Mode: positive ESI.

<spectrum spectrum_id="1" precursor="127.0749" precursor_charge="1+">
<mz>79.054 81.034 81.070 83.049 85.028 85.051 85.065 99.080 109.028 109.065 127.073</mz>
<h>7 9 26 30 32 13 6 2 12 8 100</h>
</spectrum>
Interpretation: No confident match or formula. RT = 0.6 min

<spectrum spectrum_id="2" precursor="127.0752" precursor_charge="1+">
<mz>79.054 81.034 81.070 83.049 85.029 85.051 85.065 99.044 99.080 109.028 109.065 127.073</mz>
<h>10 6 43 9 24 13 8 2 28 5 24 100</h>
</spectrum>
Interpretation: No annotation. RT = 0.7 min

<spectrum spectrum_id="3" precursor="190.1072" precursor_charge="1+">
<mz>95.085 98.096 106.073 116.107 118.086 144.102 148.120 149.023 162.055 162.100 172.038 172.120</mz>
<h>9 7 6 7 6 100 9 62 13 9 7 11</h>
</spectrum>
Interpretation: The ion is C8H16NO4+. (p = 1.00). RT = 1.6 min.
Peak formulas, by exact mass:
  144.102 C7H14NO2+
  118.086 C5H12NO2+
  116.107 C6H14NO+
  98.096 C6H12N+
  95.085 C7H11+

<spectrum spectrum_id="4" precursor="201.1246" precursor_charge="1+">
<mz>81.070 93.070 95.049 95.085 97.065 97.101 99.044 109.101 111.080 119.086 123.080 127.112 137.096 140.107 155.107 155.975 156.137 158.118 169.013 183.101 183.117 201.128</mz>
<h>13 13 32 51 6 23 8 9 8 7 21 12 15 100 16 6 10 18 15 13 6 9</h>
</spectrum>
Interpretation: The ion is C9H17N2O3+. (p = 1.00). RT = 1.9 min.
Peak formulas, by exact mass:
  158.118 C8H16NO2+
  140.107 C8H14NO+
  127.112 C8H15O+
  123.080 C8H11O+
  111.080 C7H11O+
  109.101 C8H13+
  99.044 C5H7O2+
  97.101 C7H13+
  97.065 C6H9O+
  95.085 C7H11+
  95.049 C6H7O+
  93.070 C7H9+
  81.070 C6H9+

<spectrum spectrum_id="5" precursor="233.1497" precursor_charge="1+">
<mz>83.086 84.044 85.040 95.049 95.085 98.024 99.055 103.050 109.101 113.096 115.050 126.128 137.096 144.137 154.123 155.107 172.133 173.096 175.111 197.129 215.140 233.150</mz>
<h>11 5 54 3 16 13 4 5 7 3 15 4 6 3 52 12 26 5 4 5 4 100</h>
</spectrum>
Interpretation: The ion is C10H21N2O4+. (p = 0.99). RT = 1.9 min.
Peak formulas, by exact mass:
  233.150 precursor
  215.140 C10H19N2O3+
  197.129 C10H17N2O2+
  172.133 C9H18NO2+
  155.107 C9H15O2+
  154.123 C9H16NO+
  144.137 C8H18NO+
  137.096 C9H13O+
  126.128 C8H16N+
  115.050 C4H7N2O2+
  113.096 C7H13O+
  109.101 C8H13+
  103.050 C3H7N2O2+
  99.055 C4H7N2O+
  98.024 C4H4NO2+
  95.085 C7H11+
  95.049 C6H7O+
  85.040 C3H5N2O+
  84.044 C4H6NO+
  83.086 C6H11+

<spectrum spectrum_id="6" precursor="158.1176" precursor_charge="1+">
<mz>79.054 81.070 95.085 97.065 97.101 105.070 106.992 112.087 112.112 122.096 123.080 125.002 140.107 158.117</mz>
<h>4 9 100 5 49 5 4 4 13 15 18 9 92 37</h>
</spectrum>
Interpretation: The ion is C8H16NO2+. (p = 1.00) Co-elutes with scan 4, which gives this ion as a fragment: possibly formed in the source. RT = 1.9 min.
Peak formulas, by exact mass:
  158.117 precursor
  140.107 C8H14NO+
  123.080 C8H11O+
  122.096 C8H12N+
  112.112 C7H14N+
  105.070 C8H9+
  97.101 C7H13+
  97.065 C6H9O+
  95.085 C7H11+
  81.070 C6H9+
  79.054 C6H7+

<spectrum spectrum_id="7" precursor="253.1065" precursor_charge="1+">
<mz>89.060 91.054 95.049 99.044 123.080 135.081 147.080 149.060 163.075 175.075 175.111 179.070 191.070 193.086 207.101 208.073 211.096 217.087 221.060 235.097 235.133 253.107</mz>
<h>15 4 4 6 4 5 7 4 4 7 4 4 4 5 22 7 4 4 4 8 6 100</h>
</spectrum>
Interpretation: Ion C13H17O5+, likely [M+H]+ of C13H16O5; structure open. (p = 0.87). RT = 1.9 min.
Peak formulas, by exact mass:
  253.107 precursor
  235.097 C13H15O4+
  217.087 C13H13O3+
  211.096 C11H15O4+
  208.073 C11H12O4+•
  207.101 C12H15O3+
  193.086 C11H13O3+
  191.070 C11H11O3+
  179.070 C10H11O3+
  175.111 C12H15O+
  175.075 C11H11O2+
  163.075 C10H11O2+
  149.060 C9H9O2+
  147.080 C10H11O+
  135.081 C9H11O+
  123.080 C8H11O+
  99.044 C5H7O2+
  95.049 C6H7O+
  91.054 C7H7+
  89.060 C4H9O2+

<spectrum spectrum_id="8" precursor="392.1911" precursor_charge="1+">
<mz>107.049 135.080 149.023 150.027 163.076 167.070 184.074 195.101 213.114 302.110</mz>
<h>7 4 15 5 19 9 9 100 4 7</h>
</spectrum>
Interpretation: Ion C17H30NO9+, likely [M+NH4]+ of C17H26O9; structure open. (p = 0.98). RT = 2.3 min.
Peak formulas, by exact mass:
  195.101 C11H15O3+
  167.070 C9H11O3+
  163.076 C10H11O2+
  149.023 C8H5O3+
  135.080 C9H11O+
  107.049 C7H7O+

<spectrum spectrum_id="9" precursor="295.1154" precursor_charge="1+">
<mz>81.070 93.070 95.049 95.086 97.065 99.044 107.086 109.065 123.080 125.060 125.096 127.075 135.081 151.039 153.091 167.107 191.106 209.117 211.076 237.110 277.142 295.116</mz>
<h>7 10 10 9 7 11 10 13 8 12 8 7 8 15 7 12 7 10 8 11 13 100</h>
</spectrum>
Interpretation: The ion is C13H20NaO6+. This ion alone may not settle the call. (p = 0.93). RT = 2.5 min.
Peak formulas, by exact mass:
  295.116 precursor
  237.110 C11H18NaO4+
  209.117 C12H17O3+
  191.106 C12H15O2+
  167.107 C10H15O2+
  153.091 C9H13O2+
  151.039 C8H7O3+
  135.081 C9H11O+
  127.075 C7H11O2+
  125.096 C8H13O+
  125.060 C7H9O2+
  123.080 C8H11O+
  109.065 C7H9O+
  107.086 C8H11+
  99.044 C5H7O2+
  97.065 C6H9O+
  95.086 C7H11+
  95.049 C6H7O+
  93.070 C7H9+
  81.070 C6H9+

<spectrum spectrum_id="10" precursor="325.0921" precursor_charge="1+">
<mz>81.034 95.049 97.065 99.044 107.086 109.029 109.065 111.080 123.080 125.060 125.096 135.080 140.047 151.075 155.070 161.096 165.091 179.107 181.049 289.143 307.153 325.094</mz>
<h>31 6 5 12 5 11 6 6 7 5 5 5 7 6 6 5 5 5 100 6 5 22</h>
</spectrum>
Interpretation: The ion is C15H17O8+. (p = 0.97). RT = 3.3 min.
Peak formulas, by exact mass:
  325.094 precursor
  181.049 C9H9O4+
  179.107 C11H15O2+
  165.091 C10H13O2+
  161.096 C11H13O+
  155.070 C8H11O3+
  151.075 C9H11O2+
  135.080 C9H11O+
  125.096 C8H13O+
  125.060 C7H9O2+
  123.080 C8H11O+
  111.080 C7H11O+
  109.065 C7H9O+
  109.029 C6H5O2+
  107.086 C8H11+
  99.044 C5H7O2+
  97.065 C6H9O+
  95.049 C6H7O+
  81.034 C5H5O+
Ranked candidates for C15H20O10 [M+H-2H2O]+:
  COc1cc(C(=O)OCC2OC(O)C(O)C(O)C2O)cc(OC)c1O (0.16)
  other (0.84)

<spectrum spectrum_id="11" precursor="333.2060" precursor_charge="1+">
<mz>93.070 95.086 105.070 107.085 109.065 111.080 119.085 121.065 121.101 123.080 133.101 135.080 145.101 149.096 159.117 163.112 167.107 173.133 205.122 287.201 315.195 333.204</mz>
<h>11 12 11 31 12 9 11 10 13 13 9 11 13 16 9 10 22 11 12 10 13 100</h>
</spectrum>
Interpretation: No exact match. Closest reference: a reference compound, CC(C(=O)O)C1CCC2(C)C3C(=O)C=C4C(CCC(=O)C4(C)C)C3(C)CCC12C ([M+H]+ 401.2686), shifted by -68.0626 (-C5H8). Ion C20H29O4+, neutral C20H28O4. Treat the relationship as a lead only. RT = 4.6 min.
Peak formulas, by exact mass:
  333.204 precursor
  315.195 C20H27O3+
  287.201 C19H27O2+
  205.122 C13H17O2+
  173.133 C13H17+
  167.107 C10H15O2+
  163.112 C11H15O+
  159.117 C12H15+
  149.096 C10H13O+
  145.101 C11H13+
  135.080 C9H11O+
  133.101 C10H13+
  123.080 C8H11O+
  121.101 C9H13+
  121.065 C8H9O+
  119.085 C9H11+
  111.080 C7H11O+
  109.065 C7H9O+
  107.085 C8H11+
  105.070 C8H9+
  95.086 C7H11+
  93.070 C7H9+

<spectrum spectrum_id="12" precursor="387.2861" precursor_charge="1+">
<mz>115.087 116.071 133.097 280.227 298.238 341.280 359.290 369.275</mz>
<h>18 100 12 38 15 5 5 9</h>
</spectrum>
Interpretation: Tentative composition C20H39N2O5+. (p = 0.69). RT = 4.8 min.
Peak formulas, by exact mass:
  369.275 C20H37N2O4+
  359.290 C19H39N2O4+
  341.280 C19H37N2O3+
  298.238 C17H32NO3+
  280.227 C17H30NO2+
  133.097 C5H13N2O2+
  116.071 C5H10NO2+
  115.087 C5H11N2O+
Ranked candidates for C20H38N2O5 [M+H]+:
  NCCCC(NC(=O)CCCCCCCCCCCCCC(=O)O)C(=O)O (in silico) (0.15)
  other (0.85)

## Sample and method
Source given for the study: Homo sapiens
Acquired on: Q Exactive
Study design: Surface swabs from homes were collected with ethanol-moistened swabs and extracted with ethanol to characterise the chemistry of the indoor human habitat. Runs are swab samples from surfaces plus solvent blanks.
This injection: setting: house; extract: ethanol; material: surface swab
Study: Homechem LCMS data
